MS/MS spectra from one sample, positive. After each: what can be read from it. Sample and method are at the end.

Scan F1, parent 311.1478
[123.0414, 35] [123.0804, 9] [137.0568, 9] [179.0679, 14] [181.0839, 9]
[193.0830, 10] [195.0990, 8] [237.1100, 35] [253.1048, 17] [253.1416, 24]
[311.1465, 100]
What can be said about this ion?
C14H24NaO6+; most likely C14H24O6 as [M+Na]+. No structure assigned. tR 6.5 min.
Fragment ions: 311.1465 = C14H24NaO6+ (precursor); 253.1416 = C12H22NaO4+ loss of C2H2O2; 253.1048 = C11H18NaO5+ loss of C3H6O; 237.1100 = C11H18NaO4+ loss of C3H6O2; 195.0990 = C9H16NaO3+; 193.0830 = C9H14NaO3+; 181.0839 = C8H14NaO3+; 179.0679 = C8H12NaO3+; 137.0568 = C6H10NaO2+; 123.0804 = C8H11O+; 123.0414 = C5H8NaO2+

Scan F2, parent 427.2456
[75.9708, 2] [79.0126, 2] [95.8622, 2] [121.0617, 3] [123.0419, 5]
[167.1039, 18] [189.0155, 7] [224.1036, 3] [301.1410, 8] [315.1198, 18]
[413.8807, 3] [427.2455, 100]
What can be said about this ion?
C24H36NaO5+; most likely C24H36O5 as [M+Na]+. No structure assigned. Likely class: Benzene and substituted derivatives. tR 7.1 min.
Fragment ions: 427.2455 = C24H36NaO5+ (precursor); 315.1198 = C16H20NaO5+; 301.1410 = C16H22NaO4+; 224.1036 = C12H16O4+•; 189.0155 = C8H6NaO4+; 167.1039 = C8H16NaO2+; 123.0419 = C5H8NaO2+; 121.0617 = C6H10NaO+
Structure candidates for C24H36O5 [M+Na]+, most likely first: 2-O-octanoyl 1-O-octyl benzene-1,2-dicarboxylate, CCCCCCCCOC(=O)c1ccccc1C(=O)OC(=O)CCCCCCC, p=7%; CCCCC(CC)COC(=O)c1ccccc1C(=O)OCC(CC)CCC(C)=O (in silico), p=4%; something else, p=89%

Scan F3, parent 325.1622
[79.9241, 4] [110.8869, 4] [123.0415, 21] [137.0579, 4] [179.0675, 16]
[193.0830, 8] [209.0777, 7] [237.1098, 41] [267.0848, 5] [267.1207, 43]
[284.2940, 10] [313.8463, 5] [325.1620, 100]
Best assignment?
Ion formula C15H26NaO6+; adduct and structure open. This ion alone may not settle the call. tR 7.9 min.
Fragment ions: 325.1620 = C15H26NaO6+ (precursor); 267.1207 = C12H20NaO5+ loss of C3H6O; 267.0848 = C11H16NaO6+ loss of C4H10; 237.1098 = C11H18NaO4+ loss of C4H8O2; 209.0777 = C9H14NaO4+; 193.0830 = C9H14NaO3+; 179.0675 = C8H12NaO3+; 137.0579 = C6H10NaO2+; 123.0415 = C5H8NaO2+

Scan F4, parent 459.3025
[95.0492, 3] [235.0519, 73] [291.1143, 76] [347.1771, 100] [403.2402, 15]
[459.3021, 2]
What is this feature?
C28H44O3P+; most likely C28H43O3P as [M+H]+. No structure assigned. tR 8.4 min.
Fragment ions: 459.3021 = C28H44O3P+ (precursor); 403.2402 = C24H36O3P+ loss of C4H8; 347.1771 = C20H28O3P+; 291.1143 = C16H20O3P+; 235.0519 = C12H12O3P+
Structure candidates for C28H43O3P [M+H]+, most likely first: bis(2,4-ditert-butylphenyl) hydrogen phosphite, CC(C)(C)c1ccc(OP(O)Oc2ccc(C(C)(C)C)cc2C(C)(C)C)c(C(C)(C)C)c1, p=49%; bis(3,5-ditert-butylphenyl) hydrogen phosphite, CC(C)(C)c1cc(OP(O)Oc2cc(C(C)(C)C)cc(C(C)(C)C)c2)cc(C(C)(C)C)c1, p=3%; bis(3,4-ditert-butylphenyl) hydrogen phosphite, CC(C)(C)c1ccc(OP(O)Oc2ccc(C(C)(C)C)c(C(C)(C)C)c2)cc1C(C)(C)C, p=3%; something else, p=45%

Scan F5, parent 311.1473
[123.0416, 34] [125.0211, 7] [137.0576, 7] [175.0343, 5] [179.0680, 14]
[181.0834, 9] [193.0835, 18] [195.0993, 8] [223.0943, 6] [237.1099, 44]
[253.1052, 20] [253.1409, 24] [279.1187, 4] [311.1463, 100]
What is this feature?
C14H24NaO6+; most likely C14H24O6 as [M+Na]+. No structure assigned. tR 9.3 min.
Fragment ions: 311.1463 = C14H24NaO6+ (precursor); 279.1187 = C13H20NaO5+ loss of CH4O; 253.1409 = C12H22NaO4+ loss of C2H2O2; 253.1052 = C11H18NaO5+ loss of C3H6O; 237.1099 = C11H18NaO4+ loss of C3H6O2; 223.0943 = C10H16NaO4+ loss of C4H8O2; 195.0993 = C9H16NaO3+; 193.0835 = C9H14NaO3+; 181.0834 = C8H14NaO3+; 179.0680 = C8H12NaO3+; 137.0576 = C6H10NaO2+; 125.0211 = C4H6NaO3+; 123.0416 = C5H8NaO2+

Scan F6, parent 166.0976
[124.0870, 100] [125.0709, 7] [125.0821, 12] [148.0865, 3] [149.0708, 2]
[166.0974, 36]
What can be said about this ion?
C8H12N3O+; most likely C8H11N3O as [M+H]+. No structure assigned. tR 9.6 min.
Fragment ions: 166.0974 = C8H12N3O+ (precursor); 125.0709 = C6H9N2O+ loss of C2H3N; 124.0870 = C6H10N3+ loss of C2H2O
Structure candidates for C8H11N3O [M+H]+, most likely first: N-(2,5-dimethylpyrimidin-4-yl)acetamide, CC(=O)Nc1nc(C)ncc1C (in silico), p=9%; CC(=O)Nc1cnc(C)nc1C (in silico), p=4%; CC(=O)Nc1nc(C)cnc1C (in silico), p=4%; something else, p=83%

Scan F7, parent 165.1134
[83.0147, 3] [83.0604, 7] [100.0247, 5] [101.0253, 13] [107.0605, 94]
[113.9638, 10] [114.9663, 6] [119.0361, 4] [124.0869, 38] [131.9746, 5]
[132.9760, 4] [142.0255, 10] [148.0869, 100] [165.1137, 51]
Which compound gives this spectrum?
Ion formula C8H13N4+; adduct and structure open. tR 9.7 min.
Fragment ions: 165.1137 = C8H13N4+ (precursor); 148.0869 = C8H10N3+ loss of NH3; 124.0869 = C6H10N3+ loss of C2H3N; 107.0605 = C6H7N2+ loss of C2H6N2; 83.0604 = C4H7N2+ loss of C4H6N2

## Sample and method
Acquired on: Q Exactive
This injection: run type: blank
Study: Homechem LCMS data
